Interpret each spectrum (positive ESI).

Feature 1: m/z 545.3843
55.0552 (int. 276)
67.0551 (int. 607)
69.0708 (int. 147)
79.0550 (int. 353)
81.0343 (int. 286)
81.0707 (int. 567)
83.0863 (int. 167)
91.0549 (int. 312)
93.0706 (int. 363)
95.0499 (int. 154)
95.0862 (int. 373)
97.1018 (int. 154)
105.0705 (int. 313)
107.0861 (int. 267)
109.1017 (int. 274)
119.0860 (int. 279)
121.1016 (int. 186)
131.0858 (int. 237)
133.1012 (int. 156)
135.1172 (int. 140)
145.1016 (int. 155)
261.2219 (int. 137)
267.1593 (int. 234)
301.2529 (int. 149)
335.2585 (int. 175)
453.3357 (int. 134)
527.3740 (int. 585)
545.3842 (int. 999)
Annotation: Composition C33H53O6+; not identified further. Confidence 0.94. Collision energy 27.5.
Peak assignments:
  545.3842 C33H53O6+ precursor
  527.3740 C33H51O5+ (H2O lost)
  453.3357 C30H45O3+ (C3H8O3 lost)
  335.2585 C21H35O3+
  301.2529 C21H33O+
  267.1593 C15H23O4+
  261.2219 C18H29O+
  145.1016 C11H13+
  135.1172 C10H15+
  133.1012 C10H13+
  131.0858 C10H11+
  121.1016 C9H13+
  119.0860 C9H11+
  109.1017 C8H13+
  107.0861 C8H11+
  105.0705 C8H9+
  97.1018 C7H13+
  95.0862 C7H11+
  95.0499 C6H7O+
  93.0706 C7H9+
  91.0549 C7H7+
  83.0863 C6H11+
  81.0707 C6H9+
  81.0343 C5H5O+
  79.0550 C6H7+
  69.0708 C5H9+
  67.0551 C5H7+
  55.0552 C4H7+

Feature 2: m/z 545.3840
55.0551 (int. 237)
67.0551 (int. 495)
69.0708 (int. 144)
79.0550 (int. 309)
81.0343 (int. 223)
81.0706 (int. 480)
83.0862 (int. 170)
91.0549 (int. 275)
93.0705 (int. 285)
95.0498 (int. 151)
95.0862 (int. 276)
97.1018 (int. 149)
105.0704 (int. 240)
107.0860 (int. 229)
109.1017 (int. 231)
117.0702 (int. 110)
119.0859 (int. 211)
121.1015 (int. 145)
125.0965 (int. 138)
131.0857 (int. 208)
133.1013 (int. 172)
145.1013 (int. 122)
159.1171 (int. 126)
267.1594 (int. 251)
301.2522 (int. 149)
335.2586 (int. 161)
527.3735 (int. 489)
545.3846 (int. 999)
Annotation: Composition C33H53O6+; not identified further. Confidence 0.94. Collision energy 27.5.
Peak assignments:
  545.3846 C33H53O6+ precursor
  527.3735 C33H51O5+ (H2O lost)
  335.2586 C21H35O3+
  301.2522 C21H33O+
  267.1594 C15H23O4+
  159.1171 C12H15+
  145.1013 C11H13+
  133.1013 C10H13+
  131.0857 C10H11+
  125.0965 C8H13O+
  121.1015 C9H13+
  119.0859 C9H11+
  117.0702 C9H9+
  109.1017 C8H13+
  107.0860 C8H11+
  105.0704 C8H9+
  97.1018 C7H13+
  95.0862 C7H11+
  95.0498 C6H7O+
  93.0705 C7H9+
  91.0549 C7H7+
  83.0862 C6H11+
  81.0706 C6H9+
  81.0343 C5H5O+
  79.0550 C6H7+
  69.0708 C5H9+
  67.0551 C5H7+
  55.0551 C4H7+

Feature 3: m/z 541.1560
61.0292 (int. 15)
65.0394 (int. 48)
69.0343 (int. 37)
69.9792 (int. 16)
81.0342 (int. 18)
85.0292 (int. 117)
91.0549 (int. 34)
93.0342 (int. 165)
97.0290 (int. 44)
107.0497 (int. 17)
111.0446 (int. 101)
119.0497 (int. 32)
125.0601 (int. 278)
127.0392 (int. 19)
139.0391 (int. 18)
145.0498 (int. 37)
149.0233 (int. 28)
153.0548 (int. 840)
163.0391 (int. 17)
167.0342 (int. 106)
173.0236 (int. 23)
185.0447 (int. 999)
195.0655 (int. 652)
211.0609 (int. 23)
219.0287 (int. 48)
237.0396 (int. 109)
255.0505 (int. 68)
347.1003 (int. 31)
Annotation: Composition C24H29O14+; not identified further. Confidence 0.96. Collision energy 27.5.
Peak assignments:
  255.0505 C11H11O7+
  237.0396 C11H9O6+
  219.0287 C11H7O5+
  195.0655 C10H11O4+
  185.0447 C8H9O5+
  167.0342 C8H7O4+
  153.0548 C8H9O3+
  125.0601 C7H9O2+
  111.0446 C6H7O2+
  97.0290 C5H5O2+
  93.0342 C6H5O+
  85.0292 C4H5O2+
  65.0394 C5H5+

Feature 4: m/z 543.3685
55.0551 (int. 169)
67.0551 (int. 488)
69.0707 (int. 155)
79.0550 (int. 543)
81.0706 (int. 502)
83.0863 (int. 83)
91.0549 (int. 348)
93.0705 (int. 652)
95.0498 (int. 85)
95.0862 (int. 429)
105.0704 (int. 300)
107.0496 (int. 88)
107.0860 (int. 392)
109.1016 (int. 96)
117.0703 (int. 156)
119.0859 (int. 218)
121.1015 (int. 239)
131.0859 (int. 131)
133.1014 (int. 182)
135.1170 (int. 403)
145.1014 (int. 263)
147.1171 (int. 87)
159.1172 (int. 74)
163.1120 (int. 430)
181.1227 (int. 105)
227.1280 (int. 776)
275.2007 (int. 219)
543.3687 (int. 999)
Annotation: Composition C33H51O6+; not identified further. Confidence 0.94. Collision energy 27.5.
Peak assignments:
  543.3687 C33H51O6+ precursor
  275.2007 C18H27O2+
  227.1280 C12H19O4+
  181.1227 C11H17O2+
  163.1120 C11H15O+
  159.1172 C12H15+
  147.1171 C11H15+
  145.1014 C11H13+
  135.1170 C10H15+
  133.1014 C10H13+
  131.0859 C10H11+
  121.1015 C9H13+
  119.0859 C9H11+
  117.0703 C9H9+
  109.1016 C8H13+
  107.0860 C8H11+
  107.0496 C7H7O+
  105.0704 C8H9+
  95.0862 C7H11+
  95.0498 C6H7O+
  93.0705 C7H9+
  91.0549 C7H7+
  83.0863 C6H11+
  81.0706 C6H9+
  79.0550 C6H7+
  69.0707 C5H9+
  67.0551 C5H7+
  55.0551 C4H7+

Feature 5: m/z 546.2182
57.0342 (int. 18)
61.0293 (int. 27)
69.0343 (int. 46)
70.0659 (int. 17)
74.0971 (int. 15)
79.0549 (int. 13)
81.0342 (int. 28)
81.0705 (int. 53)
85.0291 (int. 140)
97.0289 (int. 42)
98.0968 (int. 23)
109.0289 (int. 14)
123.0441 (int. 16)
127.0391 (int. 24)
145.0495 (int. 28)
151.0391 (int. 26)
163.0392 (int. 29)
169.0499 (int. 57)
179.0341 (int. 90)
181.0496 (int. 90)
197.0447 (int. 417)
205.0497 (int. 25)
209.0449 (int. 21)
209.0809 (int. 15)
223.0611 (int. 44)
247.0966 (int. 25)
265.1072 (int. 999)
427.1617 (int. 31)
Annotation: Likely formula C24H32O13 ([M+NH4]+, ion C24H36NO13+). Confidence 0.97. Collision energy 27.5.
Peak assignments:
  265.1072 C14H17O5+
  223.0611 C11H11O5+
  197.0447 C9H9O5+
  181.0496 C9H9O4+
  179.0341 C9H7O4+
  169.0499 C8H9O4+
  97.0289 C5H5O2+
  85.0291 C4H5O2+
  81.0705 C6H9+
  69.0343 C4H5O+

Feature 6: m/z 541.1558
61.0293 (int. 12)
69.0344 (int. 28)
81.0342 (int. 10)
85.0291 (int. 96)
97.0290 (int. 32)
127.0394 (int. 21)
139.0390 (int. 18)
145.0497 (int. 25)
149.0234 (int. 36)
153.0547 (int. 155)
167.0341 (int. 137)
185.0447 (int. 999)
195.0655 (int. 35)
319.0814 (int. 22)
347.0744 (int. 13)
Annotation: Composition C24H29O14+; not identified further. Confidence 0.96. Collision energy 27.5.
Peak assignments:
  185.0447 C8H9O5+
  167.0341 C8H7O4+
  153.0547 C8H9O3+
  85.0291 C4H5O2+

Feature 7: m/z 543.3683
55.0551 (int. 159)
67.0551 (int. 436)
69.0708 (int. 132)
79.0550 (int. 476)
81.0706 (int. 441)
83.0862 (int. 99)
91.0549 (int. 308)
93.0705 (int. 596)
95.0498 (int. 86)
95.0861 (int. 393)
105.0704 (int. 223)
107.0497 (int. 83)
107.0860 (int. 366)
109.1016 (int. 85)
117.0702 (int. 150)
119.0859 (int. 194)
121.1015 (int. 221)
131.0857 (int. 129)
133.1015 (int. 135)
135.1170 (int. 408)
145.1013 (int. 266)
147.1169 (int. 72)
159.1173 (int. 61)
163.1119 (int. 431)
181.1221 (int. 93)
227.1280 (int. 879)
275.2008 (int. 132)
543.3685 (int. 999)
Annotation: Composition C33H51O6+; not identified further. Confidence 0.94. Collision energy 27.5.
Peak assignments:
  543.3685 C33H51O6+ precursor
  275.2008 C18H27O2+
  227.1280 C12H19O4+
  181.1221 C11H17O2+
  163.1119 C11H15O+
  159.1173 C12H15+
  147.1169 C11H15+
  145.1013 C11H13+
  135.1170 C10H15+
  133.1015 C10H13+
  131.0857 C10H11+
  121.1015 C9H13+
  119.0859 C9H11+
  117.0702 C9H9+
  109.1016 C8H13+
  107.0860 C8H11+
  107.0497 C7H7O+
  105.0704 C8H9+
  95.0861 C7H11+
  95.0498 C6H7O+
  93.0705 C7H9+
  91.0549 C7H7+
  83.0862 C6H11+
  81.0706 C6H9+
  79.0550 C6H7+
  69.0708 C5H9+
  67.0551 C5H7+
  55.0551 C4H7+

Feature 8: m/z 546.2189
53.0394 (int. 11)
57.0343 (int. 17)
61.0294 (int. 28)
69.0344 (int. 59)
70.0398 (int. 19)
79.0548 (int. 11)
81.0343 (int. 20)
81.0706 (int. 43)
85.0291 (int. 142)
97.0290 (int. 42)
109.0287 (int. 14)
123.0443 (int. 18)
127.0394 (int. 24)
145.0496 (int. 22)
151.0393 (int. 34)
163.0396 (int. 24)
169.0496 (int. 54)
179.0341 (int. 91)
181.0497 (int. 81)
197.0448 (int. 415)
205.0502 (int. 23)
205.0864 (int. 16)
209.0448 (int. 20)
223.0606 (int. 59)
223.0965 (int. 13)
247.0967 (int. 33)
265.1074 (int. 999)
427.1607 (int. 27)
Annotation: Likely formula C24H32O13 ([M+NH4]+, ion C24H36NO13+). Confidence 0.97. Collision energy 27.5.
Peak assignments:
  265.1074 C14H17O5+
  223.0606 C11H11O5+
  197.0448 C9H9O5+
  181.0497 C9H9O4+
  179.0341 C9H7O4+
  169.0496 C8H9O4+
  97.0290 C5H5O2+
  85.0291 C4H5O2+
  81.0706 C6H9+
  69.0344 C4H5O+

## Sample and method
Organism listed for the study: Pleuropterus multiflorus
Instrument: Q Exactive
Data set: Reference metabolome of Pleuropterus multiflorus, several tissues, redundant spectra removed
